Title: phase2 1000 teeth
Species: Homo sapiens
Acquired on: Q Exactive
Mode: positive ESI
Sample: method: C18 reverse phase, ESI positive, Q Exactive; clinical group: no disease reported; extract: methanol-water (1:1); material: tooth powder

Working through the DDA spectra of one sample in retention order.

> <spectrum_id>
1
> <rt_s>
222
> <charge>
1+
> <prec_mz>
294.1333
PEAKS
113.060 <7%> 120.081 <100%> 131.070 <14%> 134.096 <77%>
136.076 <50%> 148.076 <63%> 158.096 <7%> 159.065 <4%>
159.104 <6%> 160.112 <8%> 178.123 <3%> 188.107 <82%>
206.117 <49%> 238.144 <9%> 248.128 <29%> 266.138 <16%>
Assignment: Likely formula C15H19NO5 ([M+H]+, ion C15H20NO5+). (p = 0.92).
Peak assignments: m/z 266.138 C14H20NO4+ (CO lost); m/z 248.128 C14H18NO3+ (CH2O2 lost); m/z 238.144 C13H20NO3+ (C2O2 lost); m/z 206.117 C12H16NO2+ (C3H4O3 lost); m/z 188.107 C12H14NO+; m/z 160.112 C11H14N+; m/z 158.096 C11H12N+; m/z 148.076 C9H10NO+; m/z 136.076 C8H10NO+; m/z 134.096 C9H12N+; m/z 131.070 C6H11O3+; m/z 120.081 C8H10N+; m/z 113.060 C6H9O2+

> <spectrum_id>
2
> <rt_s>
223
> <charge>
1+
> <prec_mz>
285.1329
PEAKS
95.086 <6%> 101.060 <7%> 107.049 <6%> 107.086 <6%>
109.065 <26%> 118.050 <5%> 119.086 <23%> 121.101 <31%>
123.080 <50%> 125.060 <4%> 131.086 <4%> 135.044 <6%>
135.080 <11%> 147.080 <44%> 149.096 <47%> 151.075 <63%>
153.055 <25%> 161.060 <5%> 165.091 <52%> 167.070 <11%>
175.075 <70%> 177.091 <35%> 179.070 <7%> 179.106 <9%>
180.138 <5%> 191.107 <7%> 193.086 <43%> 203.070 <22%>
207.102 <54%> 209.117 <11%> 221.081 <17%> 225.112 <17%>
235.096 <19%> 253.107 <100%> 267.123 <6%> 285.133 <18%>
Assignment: Ion formula C14H21O6+; adduct and structure open. (p = 1.00).
Peak assignments: m/z 285.133 precursor; m/z 267.123 C14H19O5+ (H2O lost); m/z 253.107 C13H17O5+ (CH4O lost); m/z 235.096 C13H15O4+ (CH6O2 lost); m/z 225.112 C12H17O4+ (C2H4O2 lost); m/z 221.081 C12H13O4+ (C2H8O2 lost); m/z 209.117 C12H17O3+ (C2H4O3 lost); m/z 207.102 C12H15O3+ (C2H6O3 lost); m/z 203.070 C12H11O3+ (C2H10O3 lost); m/z 193.086 C11H13O3+ (C3H8O3 lost); m/z 191.107 C12H15O2+ (C2H6O4 lost); m/z 179.106 C11H15O2+; m/z 179.070 C10H11O3+; m/z 177.091 C11H13O2+; m/z 175.075 C11H11O2+; m/z 167.070 C9H11O3+; m/z 165.091 C10H13O2+; m/z 153.055 C8H9O3+; m/z 151.075 C9H11O2+; m/z 149.096 C10H13O+; m/z 147.080 C10H11O+; m/z 135.080 C9H11O+; m/z 135.044 C8H7O2+; m/z 131.086 C10H11+; m/z 125.060 C7H9O2+; m/z 123.080 C8H11O+; m/z 121.101 C9H13+; m/z 119.086 C9H11+; m/z 109.065 C7H9O+; m/z 107.086 C8H11+; m/z 107.049 C7H7O+; m/z 101.060 C5H9O2+; m/z 95.086 C7H11+

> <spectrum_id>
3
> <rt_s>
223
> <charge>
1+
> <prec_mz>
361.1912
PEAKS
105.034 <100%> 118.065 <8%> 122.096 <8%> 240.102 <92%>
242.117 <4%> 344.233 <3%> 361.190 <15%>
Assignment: Ion formula probably C23H25N2O2+. (p = 0.70).
Peak assignments: m/z 361.190 precursor; m/z 242.117 C15H16NO2+; m/z 240.102 C15H14NO2+; m/z 122.096 C8H12N+; m/z 118.065 C8H8N+; m/z 105.034 C7H5O+

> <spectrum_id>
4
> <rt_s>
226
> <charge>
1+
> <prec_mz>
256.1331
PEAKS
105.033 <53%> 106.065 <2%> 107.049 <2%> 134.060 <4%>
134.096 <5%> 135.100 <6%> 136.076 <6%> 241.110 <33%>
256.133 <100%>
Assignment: Likely formula C16H17NO2 ([M+H]+, ion C16H18NO2+). (p = 0.88).
Peak assignments: m/z 256.133 precursor; m/z 241.110 C15H15NO2+•; m/z 136.076 C8H10NO+; m/z 134.096 C9H12N+; m/z 134.060 C8H8NO+; m/z 106.065 C7H8N+; m/z 105.033 C7H5O+

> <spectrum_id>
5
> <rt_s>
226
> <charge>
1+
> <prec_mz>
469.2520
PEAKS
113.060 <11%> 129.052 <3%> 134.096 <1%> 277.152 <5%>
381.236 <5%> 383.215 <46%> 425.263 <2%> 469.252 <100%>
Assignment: Likely formula C21H38N2O8 ([M+Na]+, ion C21H38N2NaO8+). Class: Carboxylic acids and derivatives. (p = 0.92).
Peak assignments: m/z 469.252 precursor; m/z 425.263 C20H38N2NaO6+ (CO2 lost); m/z 383.215 C17H32N2NaO6+ (C4H6O2 lost); m/z 381.236 C18H34N2NaO5+ (C3H4O3 lost); m/z 277.152 C13H22N2NaO3+; m/z 129.052 C4H10NaO3+; m/z 113.060 C6H9O2+

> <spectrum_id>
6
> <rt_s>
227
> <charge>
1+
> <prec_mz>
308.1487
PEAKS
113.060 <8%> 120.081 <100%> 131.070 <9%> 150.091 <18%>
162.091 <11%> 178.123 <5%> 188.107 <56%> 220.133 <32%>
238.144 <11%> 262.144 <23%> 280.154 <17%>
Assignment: Likely formula C16H21NO5 ([M+H]+, ion C16H22NO5+). Class: Benzene and substituted derivatives. (p = 0.99).
Peak assignments: m/z 280.154 C15H22NO4+ (CO lost); m/z 262.144 C15H20NO3+ (CH2O2 lost); m/z 238.144 C13H20NO3+ (C3H2O2 lost); m/z 220.133 C13H18NO2+ (C3H4O3 lost); m/z 188.107 C12H14NO+; m/z 178.123 C11H16NO+; m/z 162.091 C10H12NO+; m/z 150.091 C9H12NO+; m/z 131.070 C6H11O3+; m/z 120.081 C8H10N+; m/z 113.060 C6H9O2+

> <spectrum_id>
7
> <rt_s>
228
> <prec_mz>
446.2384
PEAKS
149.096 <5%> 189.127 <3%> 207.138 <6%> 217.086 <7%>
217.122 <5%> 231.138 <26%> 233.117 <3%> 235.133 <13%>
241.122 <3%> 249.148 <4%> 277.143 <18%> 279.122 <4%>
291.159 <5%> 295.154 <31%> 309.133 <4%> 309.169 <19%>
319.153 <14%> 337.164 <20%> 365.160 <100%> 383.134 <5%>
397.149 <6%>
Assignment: Unknown.

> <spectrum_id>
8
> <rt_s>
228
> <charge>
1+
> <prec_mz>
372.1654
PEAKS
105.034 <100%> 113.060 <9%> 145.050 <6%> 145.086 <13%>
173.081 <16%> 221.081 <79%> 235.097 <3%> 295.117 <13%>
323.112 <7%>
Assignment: Ion formula probably C17H26NO8+. (p = 0.69).
Peak assignments: m/z 323.112 C16H19O7+ (CH7NO lost); m/z 295.117 C15H19O6+ (C2H7NO2 lost); m/z 221.081 C12H13O4+; m/z 173.081 C8H13O4+; m/z 145.086 C7H13O3+; m/z 145.050 C6H9O4+; m/z 113.060 C6H9O2+; m/z 105.034 C7H5O+
